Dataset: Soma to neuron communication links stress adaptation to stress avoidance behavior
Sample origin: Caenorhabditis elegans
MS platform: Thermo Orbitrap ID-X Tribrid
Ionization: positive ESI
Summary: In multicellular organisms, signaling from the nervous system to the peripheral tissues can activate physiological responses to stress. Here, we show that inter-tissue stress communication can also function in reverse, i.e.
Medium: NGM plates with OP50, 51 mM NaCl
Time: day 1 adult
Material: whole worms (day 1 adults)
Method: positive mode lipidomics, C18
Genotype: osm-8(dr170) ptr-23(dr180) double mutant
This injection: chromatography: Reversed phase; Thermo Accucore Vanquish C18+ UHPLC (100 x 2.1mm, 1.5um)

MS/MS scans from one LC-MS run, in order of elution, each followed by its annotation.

{"Spectrum": 1, "PrecursorMz": 816.5540, "Z": "1+", "RtS": 462, "Ce": 30, "ions": [[86.0963,40],[184.0733,1000,"C5H15NO4P+"]]}
Interpretation: Ion formula probably C47H79NO8P+.

{"Spectrum": 2, "PrecursorMz": 728.5225, "Z": "1+", "RtS": 462, "Ce": 30, "ions": [[184.0732,1000,"C5H15NO4P+"]]}
Interpretation: [M+H]+ of PC 32:3, C40H74NO8P. (p = 0.97)

{"Spectrum": 3, "PrecursorMz": 752.5230, "Z": "1+", "RtS": 462, "Ce": 30, "ions": [[86.0963,35],[184.0731,1000,"C5H15NO4P+"]]}
Interpretation: Fragments are those of a phosphatidylcholine. Mass fits PC 34:5, C42H74NO8P, as [M+H]+. Only the total of carbons and double bonds is known.

{"Spectrum": 4, "PrecursorMz": 786.5073, "Z": "1+", "RtS": 462, "Ce": 30, "ions": [[83.8749,82],[91.0543,170,"C7H7+"],[93.0695,104,"C7H9+"],[95.0859,125,"C7H11+"],[105.0694,103,"C8H9+"],[119.0857,149,"C9H11+"],[121.1012,109,"C9H13+"],[131.0861,99,"C10H11+"],[133.1020,111],[147.1165,86,"C11H15+"],[166.8976,84],[184.0733,1000,"C5H15NO4P+"],[361.2751,317,"C26H35N+•"],[645.4856,655,"C43H65O4+"]]}
Interpretation: The ion is C45H73NO8P+. Class: Glycerophospholipids. (p = 1.00)

{"Spectrum": 5, "PrecursorMz": 758.5330, "Z": "1+", "RtS": 462, "Ce": 30, "ions": [[81.0700,261,"C6H9+"],[95.0854,380,"C7H11+"],[109.1012,228,"C8H13+"],[133.1003,331,"C10H13+"],[134.1003,208],[175.9073,206],[184.0738,345,"C5H15NO4P+"],[339.2865,263],[599.4976,288],[617.5129,1000,"C39H69O5+"],[683.1984,234]]}
Interpretation: The ion is C41H77NO9P+. Class: Glycerophospholipids. (p = 0.93)

{"Spectrum": 6, "PrecursorMz": 362.2172, "Z": "1+", "RtS": 463, "Ce": 30, "ions": [[69.0698,170,"C5H9+"],[71.0493,187,"C4H7O+"],[74.0964,196],[88.1119,294],[95.0852,168,"C7H11+"],[97.0646,763,"C6H9O+"],[99.0439,1000,"C5H7O2+"],[101.0595,427,"C5H9O2+"],[111.0805,280,"C7H11O+"],[113.0595,468,"C6H9O2+"],[115.0749,221,"C6H11O2+"],[123.0804,259,"C8H11O+"],[157.0859,210,"C8H13O3+"],[169.0855,169,"C9H13O3+"]]}
Interpretation: The ion is C17H32NO7+. (p = 0.97)

{"Spectrum": 7, "PrecursorMz": 690.5064, "Z": "1+", "RtS": 464, "Ce": 30, "ions": [[184.0731,1000,"C5H15NO4P+"],[355.2636,86,"C24H35O2+"]]}
Interpretation: phosphatidylcholine; PC 29:1; C37H72NO8P; [M+H]+.

{"Spectrum": 8, "PrecursorMz": 526.4304, "Z": "1+", "RtS": 464, "Ce": 30, "ions": [[69.9304,199],[89.0596,1000],[123.1163,190,"C9H15+"],[133.0861,602],[177.1125,219],[202.1071,222,"C9H16NO4+"],[227.1429,211,"C16H19O+"],[327.2023,400],[392.9096,212]]}
Interpretation: The ion is C27H60NO8+. Class: Organooxygen compounds. (p = 0.99)

{"Spectrum": 9, "PrecursorMz": 716.5224, "Z": "1+", "RtS": 464, "Ce": 30, "ions": [[184.0731,1000,"C5H15NO4P+"],[185.0768,173],[186.0786,149],[410.2325,61],[501.7795,61]]}
Interpretation: The ion is C39H75NO8P+. Class: Glycerophospholipids. (p = 0.93)

{"Spectrum": 10, "PrecursorMz": 804.5536, "Z": "1+", "RtS": 465, "Ce": 30, "ions": [[86.0963,34],[184.0734,1000,"C5H15NO4P+"]]}
Interpretation: [M+H]+ of PC 38:7, C46H78NO8P. (p = 1.00)

{"Spectrum": 11, "PrecursorMz": 778.5380, "Z": "1+", "RtS": 466, "Ce": 30, "ions": [[86.0963,35],[184.0734,1000,"C5H15NO4P+"]]}
Interpretation: C44H77NO8P+; most likely C44H76NO8P as [M+H]+. No structure assigned. Class: Glycerophospholipids. (p = 0.97)

{"Spectrum": 12, "PrecursorMz": 826.5361, "Z": "1+", "RtS": 466, "Ce": 30, "ions": [[146.9816,732,"C2H5NaO4P+"],[184.0732,511],[489.2376,30],[621.4868,120,"C41H65O4+"],[643.4691,1000],[644.4741,120],[767.4612,246,"C43H69NaO8P+"],[826.5349,142,"C46H78NNaO8P+ (precursor)"]]}
Interpretation: C46H78NNaO8P+; most likely C46H78NO8P as [M+Na]+. No structure assigned. Class: Glycerophospholipids. (p = 0.99)

{"Spectrum": 13, "PrecursorMz": 740.5226, "Z": "1+", "RtS": 467, "Ce": 30, "ions": [[88.1120,210,"C5H14N+"],[184.0732,1000,"C5H15NO4P+"]]}
Interpretation: The ion is C41H75NO8P+. Class: Glycerophospholipids. (p = 0.99)

{"Spectrum": 14, "PrecursorMz": 800.5204, "Z": "1+", "RtS": 467, "Ce": 30, "ions": [[86.0962,217,"C5H12N+"],[104.9104,44],[117.0699,47,"C9H9+"],[146.9817,585,"C2H5NaO4P+"],[149.0575,46,"C7H10NaO2+"],[184.0731,1000],[185.0778,44],[188.0325,44],[479.4376,44],[595.4739,120,"C42H61NO+•"],[617.4537,992],[618.4607,59,"C35H66NNaO4P+"],[741.4497,240],[800.5311,148]]}
Interpretation: The ion is C44H76NNaO8P+. Class: Glycerophospholipids. (p = 0.98)

{"Spectrum": 15, "PrecursorMz": 690.5069, "Z": "1+", "RtS": 467, "Ce": 30, "ions": [[184.0732,1000,"C5H15NO4P+"],[185.0767,136],[355.2639,223],[356.2682,100]]}
Interpretation: [M+H]+ of PC 29:1, C37H72NO8P (rule-based lipid annotation).

{"Spectrum": 16, "PrecursorMz": 460.3631, "Z": "1+", "RtS": 467, "Ce": 30, "ions": [[59.0605,571],[60.0381,335],[88.1119,674],[102.1282,545],[119.0860,632,"C9H11+"],[130.0755,360],[159.0647,1000,"C7H11O4+"],[345.6546,412],[383.3153,639,"C23H43O4+"]]}
Interpretation: The ion is C25H50NO6+. (p = 0.96)

{"Spectrum": 17, "PrecursorMz": 828.5533, "Z": "1+", "RtS": 468, "Ce": 30, "ions": [[184.0734,1000,"C5H15NO4P+"]]}
Interpretation: C48H79NO8P+; most likely C48H78NO8P as [M+H]+. No structure assigned. Class: Glycerophospholipids. (p = 0.99)

{"Spectrum": 18, "PrecursorMz": 816.5535, "Z": "1+", "RtS": 468, "Ce": 30, "ions": [[86.0962,46,"C5H12N+"],[184.0732,1000,"C5H15NO4P+"]]}
Interpretation: Ion formula probably C47H79NO8P+.

{"Spectrum": 19, "PrecursorMz": 752.5226, "Z": "1+", "RtS": 468, "Ce": 30, "ions": [[100.1122,40,"C6H14N+"],[184.0731,1000,"C5H15NO4P+"],[752.5209,33,"C42H75NO8P+ (precursor)"]]}
Interpretation: [M+H]+ of PC 34:5, C42H74NO8P (rule-based lipid annotation).

{"Spectrum": 20, "PrecursorMz": 764.5233, "Z": "1+", "RtS": 469, "Ce": 30, "ions": [[102.9305,127],[126.8683,122],[184.0736,1000,"C5H15NO4P+"],[411.4442,118],[595.4723,276,"C39H63O4+"]]}
Interpretation: Ion formula probably C43H75NO8P+. (p = 0.72)

{"Spectrum": 21, "PrecursorMz": 290.1598, "Z": "1+", "RtS": 470, "Ce": 30, "ions": [[101.0597,241,"C5H9O2+"],[120.0355,232],[127.0749,320,"C7H11O2+"],[162.8191,284],[169.0860,1000,"C9H13O3+"],[219.0992,207],[227.1298,246]]}
Interpretation: The ion is C13H24NO6+. (p = 0.95)

{"Spectrum": 22, "PrecursorMz": 736.4918, "Z": "1+", "RtS": 470, "Ce": 30, "ions": [[81.0697,170,"C6H9+"],[82.8867,129],[95.0849,165,"C7H11+"],[107.0848,162,"C8H11+"],[109.1008,161,"C8H13+"],[161.1318,161,"C12H17+"],[184.0735,243,"C5H15NO4P+"],[336.0046,138],[337.2761,192,"C24H35N+•"],[351.9234,130],[595.4720,1000,"C39H63O4+"]]}
Interpretation: The ion is C41H71NO8P+. Class: Glycerophospholipids. (p = 0.97)

{"Spectrum": 23, "PrecursorMz": 526.4313, "Z": "1+", "RtS": 470, "Ce": 30, "ions": [[89.0595,919],[133.0854,1000],[164.7960,193],[217.0816,191],[327.2011,311,"C14H31O8+"],[498.7437,205]]}
Interpretation: C27H60NO8+; most likely C27H56O8 as [M+NH4]+. No structure assigned. Class: Organooxygen compounds. (p = 0.96).
Possible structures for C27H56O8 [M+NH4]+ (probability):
  CCCCCCCCCCCCCOCCOCCOCCOCCOCCOCCOCCO (0.30)
  CC(C)CCCCCCCCCCOCCOCCOCCOCCOCCOCCOCCO (0.07)
  CCCCCCCCCCCC(C)OCCOCCOCCOCCOCCOCCOCCO (in silico) (0.04)
  other (0.59)

{"Spectrum": 24, "PrecursorMz": 804.5537, "Z": "1+", "RtS": 471, "Ce": 30, "ions": [[86.0963,34],[184.0733,1000,"C5H15NO4P+"]]}
Interpretation: [M+H]+ of PC 38:7, C46H78NO8P. (p = 1.00)

{"Spectrum": 25, "PrecursorMz": 716.5227, "Z": "1+", "RtS": 471, "Ce": 30, "ions": [[184.0732,1000,"C5H15NO4P+"]]}
Interpretation: C39H75NO8P+; most likely C39H74NO8P as [M+H]+. No structure assigned. Class: Glycerophospholipids. (p = 0.97)

{"Spectrum": 26, "PrecursorMz": 778.5379, "Z": "1+", "RtS": 472, "Ce": 30, "ions": [[86.0963,34],[184.0734,1000,"C5H15NO4P+"]]}
Interpretation: C44H77NO8P+; most likely C44H76NO8P as [M+H]+. No structure assigned. Class: Glycerophospholipids. (p = 0.97)

{"Spectrum": 27, "PrecursorMz": 850.5353, "Z": "1+", "RtS": 473, "Ce": 30, "ions": [[146.9814,509,"C2H5NaO4P+"],[184.0736,792],[476.4639,76],[667.4675,1000],[668.4716,127],[791.4659,221]]}
Interpretation: C48H78NNaO8P+; most likely C48H78NO8P as [M+Na]+. No structure assigned. Class: Glycerophospholipids. (p = 0.96)

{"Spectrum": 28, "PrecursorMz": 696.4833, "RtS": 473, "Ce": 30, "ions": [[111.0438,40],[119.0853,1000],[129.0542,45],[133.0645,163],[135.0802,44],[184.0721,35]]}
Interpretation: No confident match or formula.

{"Spectrum": 29, "PrecursorMz": 800.5194, "Z": "1+", "RtS": 473, "Ce": 30, "ions": [[86.0967,142,"C5H12N+"],[103.9513,60],[146.9810,294,"C2H5NaO4P+"],[184.0733,1000],[617.4518,599],[741.4504,132],[800.5270,133,"C44H76NNaO8P+ (precursor)"]]}
Interpretation: The ion is C44H76NNaO8P+. Class: Glycerophospholipids. (p = 0.98)

{"Spectrum": 30, "PrecursorMz": 318.1910, "Z": "1+", "RtS": 474, "Ce": 30, "ions": [[95.9046,356],[97.0647,772,"C6H9O+"],[99.0442,1000,"C5H7O2+"],[101.0598,620,"C5H9O2+"],[113.0593,418,"C6H9O2+"],[133.9403,382],[157.0859,661,"C8H13O3+"],[172.9127,384]]}
Interpretation: Ion formula probably C15H28NO6+. (p = 0.87)

{"Spectrum": 31, "PrecursorMz": 786.5069, "Z": "1+", "RtS": 474, "Ce": 30, "ions": [[119.0858,95,"C9H11+"],[184.0730,1000,"C5H15NO4P+"],[311.0899,74,"C18H15O5+"],[361.2699,107],[407.8694,76],[645.4892,218]]}
Interpretation: The ion is C45H73NO8P+. Class: Glycerophospholipids. (p = 0.99)

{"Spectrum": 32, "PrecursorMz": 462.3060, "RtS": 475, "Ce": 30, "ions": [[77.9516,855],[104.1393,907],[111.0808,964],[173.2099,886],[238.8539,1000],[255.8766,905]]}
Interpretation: Unassigned.

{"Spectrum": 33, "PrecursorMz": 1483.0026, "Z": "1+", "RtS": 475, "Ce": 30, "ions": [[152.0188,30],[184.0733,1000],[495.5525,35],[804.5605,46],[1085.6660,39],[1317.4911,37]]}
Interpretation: Unknown.
